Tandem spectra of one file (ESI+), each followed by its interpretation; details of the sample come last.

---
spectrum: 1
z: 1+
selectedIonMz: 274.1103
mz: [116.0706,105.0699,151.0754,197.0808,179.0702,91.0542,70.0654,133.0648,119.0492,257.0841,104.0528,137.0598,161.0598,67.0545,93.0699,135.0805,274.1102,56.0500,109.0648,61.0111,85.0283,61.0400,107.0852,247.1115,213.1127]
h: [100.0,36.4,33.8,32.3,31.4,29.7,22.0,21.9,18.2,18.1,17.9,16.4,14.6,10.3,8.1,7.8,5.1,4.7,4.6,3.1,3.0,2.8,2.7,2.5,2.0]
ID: Ion formula probably C12H20NO4S+. (p = 0.73). RT 138 s.
Peaks:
- 56.0500 C3H6N+
- 67.0545 C5H7+
- 70.0654 C4H8N+
- 91.0542 C7H7+
- 93.0699 C7H9+
- 104.0528 C4H10NS+
- 105.0699 C8H9+
- 109.0648 C7H9O+
- 116.0706 C5H10NO2+
- 119.0492 C8H7O+
- 133.0648 C9H9O+
- 135.0805 C9H11O+
- 137.0598 C8H9O2+
- 151.0754 C9H11O2+
- 161.0598 C10H9O2+
- 179.0702 C10H11O3+ loss of C2H9NOS
- 197.0808 C10H13O4+ loss of C2H7NS
- 257.0841 C12H17O4S+ loss of NH3
- 274.1102 C12H20NO4S+ precursor

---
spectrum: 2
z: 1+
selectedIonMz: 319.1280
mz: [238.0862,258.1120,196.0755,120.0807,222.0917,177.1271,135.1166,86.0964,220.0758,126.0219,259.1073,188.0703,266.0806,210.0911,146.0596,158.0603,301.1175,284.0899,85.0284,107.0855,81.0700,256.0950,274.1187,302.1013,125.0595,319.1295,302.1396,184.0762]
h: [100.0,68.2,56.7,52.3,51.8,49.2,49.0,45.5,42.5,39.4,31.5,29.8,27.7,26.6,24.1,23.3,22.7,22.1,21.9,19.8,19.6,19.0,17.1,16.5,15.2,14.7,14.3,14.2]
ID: Composition C16H19N2O5+; not identified further. (p = 0.98). RT 114 s.
Peaks:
- 81.0700 C6H9+
- 85.0284 C4H5O2+
- 86.0964 C5H12N+
- 107.0855 C8H11+
- 120.0807 C8H10N+
- 125.0595 C7H9O2+
- 135.1166 C10H15+
- 146.0596 C9H8NO+
- 158.0603 C10H8NO+
- 177.1271 C12H17O+
- 184.0762 C12H10NO+
- 188.0703 C11H10NO2+
- 196.0755 C13H10NO+
- 210.0911 C14H12NO+
- 220.0758 C15H10NO+ loss of CH9NO4
- 222.0917 C15H12NO+ loss of CH7NO4
- 238.0862 C15H12NO2+ loss of CH7NO3
- 258.1120 C15H16NO3+ loss of CH3NO2
- 259.1073 C14H15N2O3+ loss of C2H4O2
- 266.0806 C16H12NO3+ loss of 2 H2O + NH3
- 301.1175 C16H17N2O4+ loss of H2O
- 302.1013 C16H16NO5+ loss of NH3
- 319.1295 C16H19N2O5+ precursor

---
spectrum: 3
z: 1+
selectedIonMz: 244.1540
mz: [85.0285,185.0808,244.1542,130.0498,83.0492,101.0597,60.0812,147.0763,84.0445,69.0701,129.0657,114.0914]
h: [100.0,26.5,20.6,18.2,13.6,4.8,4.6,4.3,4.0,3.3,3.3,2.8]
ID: Composition C12H22NO4+; not identified further. Likely class: Fatty Acyls. (p = 1.00). RT 88 s.
Peaks:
- 60.0812 C3H10N+
- 83.0492 C5H7O+
- 85.0285 C4H5O2+
- 101.0597 C5H9O2+
- 130.0498 C5H8NO3+
- 185.0808 C9H13O4+ loss of C3H9N
- 244.1542 C12H22NO4+ precursor

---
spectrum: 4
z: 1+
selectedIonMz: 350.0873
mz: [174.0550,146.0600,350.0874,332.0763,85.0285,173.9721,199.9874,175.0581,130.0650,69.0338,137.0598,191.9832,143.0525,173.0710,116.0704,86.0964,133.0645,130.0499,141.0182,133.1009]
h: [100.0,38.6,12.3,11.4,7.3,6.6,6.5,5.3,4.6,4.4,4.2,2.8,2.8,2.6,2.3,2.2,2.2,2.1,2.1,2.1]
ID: C16H16NO8+; most likely C16H15NO8 as [M+H]+. No structure assigned. (p = 0.97). RT 142 s.
Peaks:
- 69.0338 C4H5O+
- 85.0285 C4H5O2+
- 130.0650 C9H8N+
- 137.0598 C8H9O2+
- 146.0600 C9H8NO+
- 174.0550 C10H8NO2+
- 332.0763 C16H14NO7+ loss of H2O
- 350.0874 C16H16NO8+ precursor

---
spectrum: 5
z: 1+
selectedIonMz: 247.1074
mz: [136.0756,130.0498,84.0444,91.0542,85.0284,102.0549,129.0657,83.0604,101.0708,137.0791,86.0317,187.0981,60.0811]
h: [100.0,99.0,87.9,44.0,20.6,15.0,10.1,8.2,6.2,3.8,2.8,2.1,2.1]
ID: [M+H-H2O]+ of C13H16N2O4: Phenylacetylglutamine, NC(=O)CCC(NC(=O)Cc1ccccc1)C(=O)O. Likely class: Carboxylic acids and derivatives. (p = 0.90). RT 88 s.
Peaks:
- 83.0604 C4H7N2+
- 84.0444 C4H6NO+
- 85.0284 C4H5O2+
- 91.0542 C7H7+ benzyl/tropylium
- 101.0708 C4H9N2O+
- 102.0549 C4H8NO2+
- 129.0657 C5H9N2O2+
- 130.0498 C5H8NO3+ from *C(CCC(N)=O)C(=O)O
- 136.0756 C8H10NO+ from *NC(=O)Cc1ccccc1
Candidates, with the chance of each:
- 90% Phenylacetylglutamine, NC(=O)CCC(NC(=O)Cc1ccccc1)C(=O)O as [M+H-H2O]+
- 7% Antineoplaston A10, O=C1CCC(NC(=O)Cc2ccccc2)C(=O)N1 as [M+H]+
- 3% other

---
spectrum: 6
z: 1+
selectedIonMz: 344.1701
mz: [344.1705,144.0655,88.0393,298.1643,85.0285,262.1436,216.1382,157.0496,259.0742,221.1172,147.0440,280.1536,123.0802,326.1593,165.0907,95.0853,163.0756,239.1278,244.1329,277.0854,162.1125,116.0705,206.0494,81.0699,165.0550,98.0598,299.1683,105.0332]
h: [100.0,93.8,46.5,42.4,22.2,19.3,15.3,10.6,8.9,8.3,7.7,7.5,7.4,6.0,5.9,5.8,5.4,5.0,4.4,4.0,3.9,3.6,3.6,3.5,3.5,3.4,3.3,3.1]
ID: Composition C16H26NO7+; not identified further. Likely class: Carboxylic acids and derivatives. (p = 1.00). RT 93 s.
Peaks:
- 85.0285 C4H5O2+
- 88.0393 C3H6NO2+
- 95.0853 C7H11+
- 123.0802 C8H11O+
- 144.0655 C6H10NO3+
- 147.0440 C9H7O2+
- 157.0496 C7H9O4+
- 162.1125 C7H16NO3+
- 163.0756 C10H11O2+
- 165.0907 C10H13O2+
- 216.1382 C14H18NO+
- 221.1172 C13H17O3+
- 239.1278 C13H19O4+
- 244.1329 C15H18NO2+
- 262.1436 C15H20NO3+ loss of CH6O4
- 280.1536 C15H22NO4+ loss of CH2O2 + H2O
- 298.1643 C15H24NO5+ loss of CH2O2
- 326.1593 C16H24NO6+ loss of H2O
- 344.1705 C16H26NO7+ precursor

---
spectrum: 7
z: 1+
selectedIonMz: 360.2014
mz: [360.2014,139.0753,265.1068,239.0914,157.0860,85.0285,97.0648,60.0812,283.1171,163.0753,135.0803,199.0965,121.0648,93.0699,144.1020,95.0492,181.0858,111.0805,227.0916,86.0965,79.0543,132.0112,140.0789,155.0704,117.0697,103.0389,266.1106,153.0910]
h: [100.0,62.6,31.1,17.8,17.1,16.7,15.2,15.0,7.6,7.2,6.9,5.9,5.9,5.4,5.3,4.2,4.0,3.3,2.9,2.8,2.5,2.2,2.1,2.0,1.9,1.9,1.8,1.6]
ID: C17H30NO7+; most likely C17H29NO7 as [M+H]+. No structure assigned. Likely class: Fatty Acyls. (p = 0.93). RT 135 s.
Peaks:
- 60.0812 C3H10N+
- 85.0285 C4H5O2+
- 86.0965 C5H12N+
- 93.0699 C7H9+
- 95.0492 C6H7O+
- 97.0648 C6H9O+
- 111.0805 C7H11O+
- 121.0648 C8H9O+
- 135.0803 C9H11O+
- 139.0753 C8H11O2+
- 144.1020 C7H14NO2+
- 157.0860 C8H13O3+
- 163.0753 C10H11O2+
- 181.0858 C10H13O3+
- 199.0965 C10H15O4+
- 227.0916 C11H15O5+
- 265.1068 C14H17O5+ loss of C3H13NO2
- 283.1171 C14H19O6+ loss of C3H11NO
- 360.2014 C17H30NO7+ precursor

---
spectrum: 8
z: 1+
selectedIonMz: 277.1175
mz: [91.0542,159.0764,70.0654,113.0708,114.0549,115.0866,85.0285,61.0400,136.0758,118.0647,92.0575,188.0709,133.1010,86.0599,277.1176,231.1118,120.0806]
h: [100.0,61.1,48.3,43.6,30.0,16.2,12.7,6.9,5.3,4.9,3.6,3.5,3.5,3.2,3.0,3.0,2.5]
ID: Composition C14H17N2O4+; not identified further. Likely class: Carboxylic acids and derivatives. (p = 0.95). RT 124 s.
Peaks:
- 70.0654 C4H8N+
- 85.0285 C4H5O2+
- 91.0542 C7H7+
- 113.0708 C5H9N2O+
- 114.0549 C5H8NO2+
- 115.0866 C5H11N2O+
- 118.0647 C8H8N+
- 136.0758 C8H10NO+
- 159.0764 C6H11N2O3+
- 277.1176 C14H17N2O4+ precursor

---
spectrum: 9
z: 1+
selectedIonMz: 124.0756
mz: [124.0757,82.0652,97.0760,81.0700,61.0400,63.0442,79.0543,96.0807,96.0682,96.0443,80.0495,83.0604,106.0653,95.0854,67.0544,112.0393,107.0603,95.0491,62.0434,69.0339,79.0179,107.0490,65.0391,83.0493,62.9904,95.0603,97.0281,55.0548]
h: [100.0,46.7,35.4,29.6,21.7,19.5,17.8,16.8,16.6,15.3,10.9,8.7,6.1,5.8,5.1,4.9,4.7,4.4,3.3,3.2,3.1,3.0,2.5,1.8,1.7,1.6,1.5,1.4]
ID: Composition C7H10NO+; not identified further. (p = 0.98). RT 119 s.
Peaks:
- 65.0391 C5H5+ loss of C2H5NO
- 67.0544 C5H7+ loss of C2H3NO
- 69.0339 C4H5O+ loss of C3H5N
- 79.0179 C5H3O+ loss of C2H7N
- 79.0543 C6H7+ loss of CH3NO
- 80.0495 C5H6N+ loss of C2H4O
- 81.0700 C6H9+ loss of HNCO
- 82.0652 C5H8N+ loss of C2H2O
- 95.0491 C6H7O+ loss of CH3N
- 96.0443 C5H6NO+ loss of C2H4
- 96.0807 C6H10N+ loss of CO
- 106.0653 C7H8N+ loss of H2O
- 107.0490 C7H7O+ loss of NH3
- 124.0757 C7H10NO+ precursor

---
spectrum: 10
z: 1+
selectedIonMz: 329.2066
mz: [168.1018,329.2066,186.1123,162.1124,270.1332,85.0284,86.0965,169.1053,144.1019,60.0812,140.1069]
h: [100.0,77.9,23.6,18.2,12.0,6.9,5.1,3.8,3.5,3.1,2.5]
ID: C16H29N2O5+; most likely C16H28N2O5 as [M+H]+. No structure assigned. (p = 0.82). RT 123 s.
Peaks:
- 85.0284 C4H5O2+
- 86.0965 C5H12N+
- 162.1124 C7H16NO3+
- 168.1018 C9H14NO2+
- 186.1123 C9H16NO3+
- 270.1332 C13H20NO5+ loss of C3H9N
- 329.2066 C16H29N2O5+ precursor
Candidates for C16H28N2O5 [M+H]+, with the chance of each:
- 18% C[N+](C)(C)CC(CC(=O)[O-])OC(=O)CCC(=O)N1CCCCC1 (in silico)
- 82% other

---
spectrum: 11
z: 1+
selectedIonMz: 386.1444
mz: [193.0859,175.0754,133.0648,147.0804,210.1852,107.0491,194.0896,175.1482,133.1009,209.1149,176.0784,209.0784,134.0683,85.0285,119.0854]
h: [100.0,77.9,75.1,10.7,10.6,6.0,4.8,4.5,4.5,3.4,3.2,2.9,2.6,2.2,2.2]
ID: C17H24NO9+; most likely C17H20O9 as [M+NH4]+. No structure assigned. (p = 0.98). RT 140 s.
Peaks:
- 107.0491 C7H7O+
- 133.0648 C9H9O+
- 133.1009 C10H13+
- 147.0804 C10H11O+
- 175.0754 C11H11O2+
- 175.1482 C13H19+
- 193.0859 C11H13O3+

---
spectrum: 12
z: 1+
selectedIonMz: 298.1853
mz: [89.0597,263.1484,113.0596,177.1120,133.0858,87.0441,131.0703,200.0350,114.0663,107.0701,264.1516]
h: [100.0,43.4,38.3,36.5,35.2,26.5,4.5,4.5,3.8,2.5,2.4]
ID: C12H28NO7+; most likely C12H24O7 as [M+NH4]+. No structure assigned. Likely class: Organooxygen compounds. (p = 0.99). RT 132 s.
Peaks:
- 87.0441 C4H7O2+
- 89.0597 C4H9O2+
- 113.0596 C6H9O2+
- 131.0703 C6H11O3+
- 133.0858 C6H13O3+
- 177.1120 C8H17O4+
- 263.1484 C12H23O6+ loss of H2O + NH3
Candidates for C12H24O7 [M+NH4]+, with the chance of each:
- 15% O=CCOCCOCCOCCOCCOCCO
- 8% 1,4,7,10,13,16-hexaoxacyclooctadecan-2-ol, OC1COCCOCCOCCOCCOCCO1
- 7% 1,4,7,10,13-pentaoxacycloheptadecane-15,16-diol, OC1COCCOCCOCCOCCOCC1O
- 6% O=C(CCCO)OCCOCCOCCOCCO (in silico)
- 64% other

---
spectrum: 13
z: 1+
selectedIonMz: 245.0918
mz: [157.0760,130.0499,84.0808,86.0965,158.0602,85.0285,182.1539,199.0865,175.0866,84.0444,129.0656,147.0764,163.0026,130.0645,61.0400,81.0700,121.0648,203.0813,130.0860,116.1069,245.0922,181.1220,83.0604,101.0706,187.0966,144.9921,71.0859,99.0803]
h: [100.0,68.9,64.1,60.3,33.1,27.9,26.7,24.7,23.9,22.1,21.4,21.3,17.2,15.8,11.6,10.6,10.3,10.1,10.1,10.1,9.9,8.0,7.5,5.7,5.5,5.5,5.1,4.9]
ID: Composition C13H13N2O3+; not identified further. (p = 0.93). RT 123 s.
Peaks:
- 81.0700 C6H9+
- 83.0604 C4H7N2+
- 84.0444 C4H6NO+
- 85.0285 C4H5O2+
- 121.0648 C8H9O+
- 129.0656 C5H9N2O2+
- 130.0499 C5H8NO3+
- 130.0645 C9H8N+
- 157.0760 C10H9N2+ loss of C3H4O3
- 158.0602 C10H8NO+ loss of C3H5NO2
- 175.0866 C10H11N2O+ loss of C3H2O2
- 199.0865 C12H11N2O+ loss of CH2O2
- 203.0813 C11H11N2O2+ loss of C2H2O
- 245.0922 C13H13N2O3+ precursor

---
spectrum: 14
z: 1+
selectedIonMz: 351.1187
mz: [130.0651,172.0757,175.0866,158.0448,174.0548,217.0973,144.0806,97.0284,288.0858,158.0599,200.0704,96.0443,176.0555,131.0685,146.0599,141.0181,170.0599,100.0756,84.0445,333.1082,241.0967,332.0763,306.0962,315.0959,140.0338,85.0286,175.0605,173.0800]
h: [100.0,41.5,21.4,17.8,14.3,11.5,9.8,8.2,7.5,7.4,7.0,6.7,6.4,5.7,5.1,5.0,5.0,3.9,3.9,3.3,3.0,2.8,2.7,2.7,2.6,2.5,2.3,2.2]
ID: C16H19N2O7+; most likely C16H18N2O7 as [M+H]+. No structure assigned. (p = 0.98). RT 132 s.
Peaks:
- 96.0443 C5H6NO+
- 97.0284 C5H5O2+
- 130.0651 C9H8N+
- 141.0181 C6H5O4+
- 144.0806 C10H10N+
- 146.0599 C9H8NO+
- 158.0448 C6H8NO4+
- 158.0599 C10H8NO+
- 170.0599 C11H8NO+
- 172.0757 C11H10NO+
- 174.0548 C10H8NO2+
- 175.0866 C10H11N2O+
- 176.0555 C6H10NO5+
- 200.0704 C12H10NO2+
- 217.0973 C12H13N2O2+
- 288.0858 C15H14NO5+ loss of CH5NO2

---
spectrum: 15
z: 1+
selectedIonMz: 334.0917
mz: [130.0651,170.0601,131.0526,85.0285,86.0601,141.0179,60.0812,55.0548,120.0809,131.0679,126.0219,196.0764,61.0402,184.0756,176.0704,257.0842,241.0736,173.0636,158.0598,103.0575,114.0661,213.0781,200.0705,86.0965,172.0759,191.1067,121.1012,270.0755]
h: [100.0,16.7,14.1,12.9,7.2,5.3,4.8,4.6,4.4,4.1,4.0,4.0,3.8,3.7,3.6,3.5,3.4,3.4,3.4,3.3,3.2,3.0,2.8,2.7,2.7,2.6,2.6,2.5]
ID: Composition C16H16NO7+; not identified further. (p = 0.99). RT 142 s.
Peaks:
- 55.0548 C4H7+
- 85.0285 C4H5O2+
- 86.0601 C4H8NO+
- 120.0809 C8H10N+
- 130.0651 C9H8N+
- 141.0179 C6H5O4+
- 170.0601 C11H8NO+
- 196.0764 C13H10NO+
Candidates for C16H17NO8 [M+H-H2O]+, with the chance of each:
- 7% Indolylacetylglucuronide, O=C(Cc1c[nH]c2ccccc12)OC1OC(C(=O)O)C(O)C(O)C1O
- 4% O=C(O)Cc1cn(C2OC(C(=O)O)C(O)C(O)C2O)c2ccccc12 (in silico)
- 89% other

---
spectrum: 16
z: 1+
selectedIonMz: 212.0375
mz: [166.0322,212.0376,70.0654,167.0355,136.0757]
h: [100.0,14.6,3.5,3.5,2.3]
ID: C9H10NO3S+; most likely C9H9NO3S as [M+H]+. No structure assigned. (p = 0.85). RT 140 s.
Peaks:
- 166.0322 C8H8NOS+ loss of CH2O2
- 212.0376 C9H10NO3S+ precursor
Candidates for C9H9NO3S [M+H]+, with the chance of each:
- 14% Cc1ccc(O)c2[n+]1C(C(=O)[O-])CS2
- 5% 7-hydroxy-5-hydroxymethyl-2h-benzo[1,4]thiazin-3-one, O=C1CSc2cc(O)cc(CO)c2N1
- 81% other

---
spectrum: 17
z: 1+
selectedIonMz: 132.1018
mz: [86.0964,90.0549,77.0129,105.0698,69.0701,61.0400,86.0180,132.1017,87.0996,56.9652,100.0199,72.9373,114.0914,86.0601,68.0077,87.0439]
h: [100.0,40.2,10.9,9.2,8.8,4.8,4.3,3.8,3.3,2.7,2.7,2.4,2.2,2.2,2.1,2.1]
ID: C6H14NO2+; most likely C6H13NO2 as [M+H]+. No structure assigned. Likely class: Carboxylic acids and derivatives. (p = 0.95). RT 124 s.
Peaks:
- 69.0701 C5H9+ loss of CH5NO2
- 86.0964 C5H12N+ loss of CH2O2
- 90.0549 C3H8NO2+ loss of C3H6
- 132.1017 C6H14NO2+ precursor
Candidates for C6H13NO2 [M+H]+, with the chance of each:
- 13% Leucine, CC(C)CC(N)C(=O)O
- 6% Isoleucine, CCC(C)C(N)C(=O)O
- 81% other

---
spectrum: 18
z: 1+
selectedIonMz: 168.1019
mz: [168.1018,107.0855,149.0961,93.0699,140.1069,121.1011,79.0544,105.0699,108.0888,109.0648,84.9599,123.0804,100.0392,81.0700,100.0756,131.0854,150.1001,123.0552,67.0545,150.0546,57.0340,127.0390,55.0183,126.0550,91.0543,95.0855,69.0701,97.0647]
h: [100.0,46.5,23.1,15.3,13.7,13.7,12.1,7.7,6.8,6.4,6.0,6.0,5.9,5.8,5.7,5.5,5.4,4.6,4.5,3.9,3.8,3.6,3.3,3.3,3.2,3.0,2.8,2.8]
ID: Composition C9H14NO2+; not identified further. (p = 0.90). RT 132 s.
Peaks:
- 55.0183 C3H3O+
- 57.0340 C3H5O+
- 67.0545 C5H7+
- 69.0701 C5H9+ loss of C4H5NO2
- 79.0544 C6H7+ loss of C3H7NO2
- 81.0700 C6H9+ loss of C3H5NO2
- 91.0543 C7H7+ loss of C2H7NO2
- 93.0699 C7H9+ loss of C2H5NO2
- 95.0855 C7H11+ loss of C2H3NO2
- 97.0647 C6H9O+ loss of C3H5NO
- 100.0392 C4H6NO2+ loss of C5H8
- 100.0756 C5H10NO+ loss of C4H4O
- 105.0699 C8H9+ loss of CH5NO2
- 107.0855 C8H11+ loss of CH3NO2
- 109.0648 C7H9O+ loss of C2H5NO
- 123.0804 C8H11O+ loss of CH3NO
- 126.0550 C6H8NO2+ loss of C3H6
- 140.1069 C8H14NO+ loss of CO
- 168.1018 C9H14NO2+ precursor
Candidates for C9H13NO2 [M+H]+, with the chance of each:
- 34% Ethinamate, C#CC1(OC(N)=O)CCCCC1
- 11% Azaspirodecanedione, O=C1CC2(CCCC2)CC(=O)N1
- 55% other

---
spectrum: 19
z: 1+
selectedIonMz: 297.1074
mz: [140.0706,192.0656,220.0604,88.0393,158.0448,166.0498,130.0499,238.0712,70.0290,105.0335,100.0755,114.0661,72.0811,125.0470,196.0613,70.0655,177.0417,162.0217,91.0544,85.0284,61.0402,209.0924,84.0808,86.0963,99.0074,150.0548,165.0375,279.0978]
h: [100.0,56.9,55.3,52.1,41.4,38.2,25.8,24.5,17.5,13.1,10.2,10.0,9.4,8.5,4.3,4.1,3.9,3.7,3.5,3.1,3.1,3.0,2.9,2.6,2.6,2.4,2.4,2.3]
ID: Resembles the [M+H]+ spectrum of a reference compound (CC(=O)NC(CC(=O)c1ccccc1N)C(=O)O, m/z 251.1026); the precursor differs by +CH2O2. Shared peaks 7, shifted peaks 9. Ion C13H17N2O6+, neutral C13H16N2O6. Treat the relationship as a lead only. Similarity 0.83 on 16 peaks. RT 121 s.
Peaks:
- 70.0290 C3H4NO+
- 88.0393 C3H6NO2+
- 91.0544 C7H7+
- 99.0074 C4H3O3+
- 130.0499 C5H8NO3+
- 140.0706 C7H10NO2+
- 150.0548 C8H8NO2+
- 158.0448 C6H8NO4+
- 166.0498 C8H8NO3+
- 192.0656 C10H10NO3+
- 196.0613 C9H10NO4+
- 209.0924 C10H13N2O3+ loss of C3H4O3
- 220.0604 C11H10NO4+ loss of C2H7NO2
- 238.0712 C11H12NO5+ loss of C2H5NO
- 279.0978 C13H15N2O5+ loss of H2O

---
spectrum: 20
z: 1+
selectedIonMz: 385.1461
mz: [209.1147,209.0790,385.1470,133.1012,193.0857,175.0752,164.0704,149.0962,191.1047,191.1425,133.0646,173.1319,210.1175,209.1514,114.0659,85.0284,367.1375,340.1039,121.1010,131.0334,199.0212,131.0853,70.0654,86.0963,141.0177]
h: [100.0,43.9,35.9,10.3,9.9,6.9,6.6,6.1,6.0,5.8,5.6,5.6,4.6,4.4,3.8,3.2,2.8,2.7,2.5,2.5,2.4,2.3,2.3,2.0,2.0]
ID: C16H26NaO9+; most likely C16H26O9 as [M+Na]+. No structure assigned. (p = 0.92). RT 143 s.
Peaks:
- 133.0646 C9H9O+
- 133.1012 C10H13+
- 149.0962 C10H13O+
- 173.1319 C13H17+
- 175.0752 C11H11O2+
- 191.1047 C10H16NaO2+
- 191.1425 C13H19O+
- 193.0857 C11H13O3+
- 209.0790 C9H14NaO4+
- 209.1147 C10H18NaO3+
- 209.1514 C11H22NaO2+
- 385.1470 C16H26NaO9+ precursor

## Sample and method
Sample origin: Homo sapiens
Mass spectrometer: Q Exactive
Material: urine
Method: C18 RP-UHPLC, positive mode, Q Exactive
Study: IIN - Seed Urine Data
Tags: Urine, Diabetes, Human
MassIVE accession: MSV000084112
